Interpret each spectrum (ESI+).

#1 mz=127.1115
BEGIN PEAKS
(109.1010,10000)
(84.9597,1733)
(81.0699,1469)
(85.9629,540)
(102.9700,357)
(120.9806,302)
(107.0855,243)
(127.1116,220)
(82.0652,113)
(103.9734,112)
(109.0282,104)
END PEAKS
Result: Composition C8H15O+; not identified further. RT = 3.1 min.
Annotated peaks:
  127.1116: C8H15O+ precursor
  109.1010: C8H13+
  81.0699: C6H9+

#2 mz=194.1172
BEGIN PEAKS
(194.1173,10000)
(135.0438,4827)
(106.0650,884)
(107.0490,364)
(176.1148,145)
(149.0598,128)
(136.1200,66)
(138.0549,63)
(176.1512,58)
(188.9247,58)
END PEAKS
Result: Composition C11H16NO2+; not identified further. RT = 3.3 min.
Ranked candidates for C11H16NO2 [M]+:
  (4-carboxyphenyl)methyl-trimethylazanium, C[N+](C)(C)Cc1ccc(C(=O)O)cc1: 0.15
  C[N+](C)(C)CC(=O)c1ccc(O)cc1 (in silico): 0.07
  other: 0.78
Annotated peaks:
  194.1173: C11H16NO2+ precursor
  135.0438: C8H7O2+
  107.0490: C7H7O+
  106.0650: C7H8N+

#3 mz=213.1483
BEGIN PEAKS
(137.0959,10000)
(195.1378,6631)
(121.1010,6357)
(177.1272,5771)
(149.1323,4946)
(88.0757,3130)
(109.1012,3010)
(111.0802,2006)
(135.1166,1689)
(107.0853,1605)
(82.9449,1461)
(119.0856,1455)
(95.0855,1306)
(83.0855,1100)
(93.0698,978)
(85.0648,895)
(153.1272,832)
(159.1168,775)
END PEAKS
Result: C12H21O3+; most likely C12H20O3 as [M+H]+. No structure assigned. RT = 3.2 min.
Annotated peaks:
  195.1378: C12H19O2+
  177.1272: C12H17O+
  159.1168: C12H15+
  153.1272: C10H17O+
  149.1323: C11H17+
  137.0959: C9H13O+
  135.1166: C10H15+
  121.1010: C9H13+
  119.0856: C9H11+
  111.0802: C7H11O+
  109.1012: C8H13+
  107.0853: C8H11+
  95.0855: C7H11+
  93.0698: C7H9+
  85.0648: C5H9O+
  83.0855: C6H11+

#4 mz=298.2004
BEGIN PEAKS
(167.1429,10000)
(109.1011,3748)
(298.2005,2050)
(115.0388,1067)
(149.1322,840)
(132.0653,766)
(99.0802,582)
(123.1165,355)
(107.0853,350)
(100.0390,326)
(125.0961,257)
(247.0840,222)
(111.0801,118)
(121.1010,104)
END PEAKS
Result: Ion formula probably C16H28NO4+. RT = 3.2 min.
Annotated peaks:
  298.2005: C16H28NO4+ precursor
  167.1429: C11H19O+
  149.1322: C11H17+
  132.0653: C5H10NO3+
  115.0388: C5H7O3+
  109.1011: C8H13+
  99.0802: C6H11O+

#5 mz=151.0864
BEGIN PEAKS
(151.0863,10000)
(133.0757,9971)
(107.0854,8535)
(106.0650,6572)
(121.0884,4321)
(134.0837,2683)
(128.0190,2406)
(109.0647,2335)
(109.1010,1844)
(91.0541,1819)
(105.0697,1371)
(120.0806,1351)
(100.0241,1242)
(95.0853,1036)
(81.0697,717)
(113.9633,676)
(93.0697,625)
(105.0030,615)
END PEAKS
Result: C8H11N2O+; most likely C8H10N2O as [M+H]+. No structure assigned. Likely class: Benzene and substituted derivatives. RT = 3.3 min.
Ranked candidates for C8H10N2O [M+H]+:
  N-(2,6-dimethylphenyl)nitrous amide, Cc1cccc(C)c1NN=O: 0.21
  N,N-Dimethyl-4-nitrosoaniline, CN(C)c1ccc(N=O)cc1: 0.07
  N-(2,4-dimethylphenyl)nitrous amide, Cc1ccc(NN=O)c(C)c1: 0.04
  other: 0.68
Annotated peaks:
  151.0863: C8H11N2O+ precursor
  134.0837: C8H10N2+•
  133.0757: C8H9N2+
  109.0647: C7H9O+
  106.0650: C7H8N+
  95.0853: C7H11+
  93.0697: C7H9+
  91.0541: C7H7+
  81.0697: C6H9+

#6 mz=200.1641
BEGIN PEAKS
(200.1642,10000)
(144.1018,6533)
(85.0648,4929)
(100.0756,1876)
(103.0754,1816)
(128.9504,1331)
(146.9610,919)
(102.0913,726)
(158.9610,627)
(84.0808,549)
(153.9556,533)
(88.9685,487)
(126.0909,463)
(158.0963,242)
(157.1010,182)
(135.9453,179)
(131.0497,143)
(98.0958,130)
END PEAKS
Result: Composition C11H22NO2+; not identified further. RT = 3.3 min.
Annotated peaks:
  200.1642: C11H22NO2+ precursor
  144.1018: C7H14NO2+
  126.0909: C7H12NO+
  103.0754: C5H11O2+
  102.0913: C5H12NO+
  100.0756: C5H10NO+
  85.0648: C5H9O+
  84.0808: C5H10N+

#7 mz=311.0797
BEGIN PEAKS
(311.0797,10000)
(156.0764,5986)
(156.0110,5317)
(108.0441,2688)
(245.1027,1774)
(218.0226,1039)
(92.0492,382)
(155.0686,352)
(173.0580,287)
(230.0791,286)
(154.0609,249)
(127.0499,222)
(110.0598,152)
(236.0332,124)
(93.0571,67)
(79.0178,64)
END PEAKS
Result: Sulfadimethoxine, C12H14N4O4S, [M+H]+, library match (level 2). SMILES COc1cc(NS(=O)(=O)c2ccc(N)cc2)nc(OC)n1. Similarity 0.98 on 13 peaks. RT = 2.9 min.
Annotated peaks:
  311.0797: C12H15N4O4S+ precursor
  245.1027: C12H13N4O2+
  218.0226: C6H8N3O4S+
  156.0764: C6H10N3O2+
  156.0110: C6H6NO2S+
  154.0609: C6H8N3O2+
  127.0499: C5H7N2O2+
  110.0598: C6H8NO+
  108.0441: C6H6NO+
  92.0492: C6H6N+

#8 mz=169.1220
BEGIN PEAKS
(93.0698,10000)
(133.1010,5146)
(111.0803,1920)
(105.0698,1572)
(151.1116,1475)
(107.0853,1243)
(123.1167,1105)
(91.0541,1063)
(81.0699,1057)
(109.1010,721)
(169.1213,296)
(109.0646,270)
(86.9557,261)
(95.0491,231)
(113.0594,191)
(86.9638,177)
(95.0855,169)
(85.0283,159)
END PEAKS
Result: C10H17O2+; most likely C10H16O2 as [M+H]+. No structure assigned. RT = 2.9 min.
Annotated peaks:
  169.1213: C10H17O2+ precursor
  151.1116: C10H15O+
  133.1010: C10H13+
  123.1167: C9H15+
  111.0803: C7H11O+
  109.1010: C8H13+
  107.0853: C8H11+
  105.0698: C8H9+
  93.0698: C7H9+
  91.0541: C7H7+
  81.0699: C6H9+

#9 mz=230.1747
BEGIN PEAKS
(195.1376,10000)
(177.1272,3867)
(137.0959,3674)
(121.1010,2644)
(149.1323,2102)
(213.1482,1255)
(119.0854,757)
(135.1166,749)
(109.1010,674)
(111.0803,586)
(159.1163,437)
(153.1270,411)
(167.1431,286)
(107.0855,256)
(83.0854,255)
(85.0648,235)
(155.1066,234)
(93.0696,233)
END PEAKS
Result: C12H24NO3+; most likely C12H20O3 as [M+NH4]+. No structure assigned. Likely class: Lactones. RT = 3.1 min.
Annotated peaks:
  213.1482: C12H21O3+
  195.1376: C12H19O2+
  177.1272: C12H17O+
  159.1163: C12H15+
  153.1270: C10H17O+
  149.1323: C11H17+
  137.0959: C9H13O+
  135.1166: C10H15+
  121.1010: C9H13+
  119.0854: C9H11+
  111.0803: C7H11O+
  109.1010: C8H13+

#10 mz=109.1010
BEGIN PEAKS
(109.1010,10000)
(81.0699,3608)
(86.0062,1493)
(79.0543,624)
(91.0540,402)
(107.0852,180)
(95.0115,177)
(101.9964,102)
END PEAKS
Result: Composition C8H13+; not identified further. RT = 3.3 min.
Ranked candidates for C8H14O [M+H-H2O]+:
  bicyclo[4.2.0]octan-1-ol, OC12CCCCC1CC2: 0.07
  1-prop-1-enylcyclopentan-1-ol, CC=CC1(O)CCCC1: 0.03
  other: 0.90
Annotated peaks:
  109.1010: C8H13+ precursor
  81.0699: C6H9+
  79.0543: C6H7+

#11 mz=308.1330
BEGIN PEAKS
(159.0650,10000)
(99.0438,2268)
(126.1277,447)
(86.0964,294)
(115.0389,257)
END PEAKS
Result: Composition C12H22NO8+; not identified further. RT = 2.8 min.
Annotated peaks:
  159.0650: C7H11O4+
  99.0438: C5H7O2+

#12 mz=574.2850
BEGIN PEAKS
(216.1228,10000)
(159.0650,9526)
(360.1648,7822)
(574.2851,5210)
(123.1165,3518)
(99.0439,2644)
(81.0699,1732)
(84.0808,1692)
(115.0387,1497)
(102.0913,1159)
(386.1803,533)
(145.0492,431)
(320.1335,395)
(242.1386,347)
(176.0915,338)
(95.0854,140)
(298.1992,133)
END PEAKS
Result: Ion formula probably C27H44NO12+. RT = 2.9 min.
Annotated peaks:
  574.2851: C27H44NO12+ precursor
  386.1803: C18H28NO8+
  360.1648: C16H26NO8+
  216.1228: C10H18NO4+
  159.0650: C7H11O4+
  145.0492: C6H9O4+
  123.1165: C9H15+
  115.0387: C5H7O3+
  102.0913: C5H12NO+
  99.0439: C5H7O2+
  84.0808: C5H10N+
  81.0699: C6H9+

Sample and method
The study covers: Homo sapiens, Petrolisthes galathinus 'White Teeth'
Mass spectrometer: Q Exactive
This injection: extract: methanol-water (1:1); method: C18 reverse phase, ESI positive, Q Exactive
Study: phase2 1000 teeth
Keywords: Teeth, Stains
Repository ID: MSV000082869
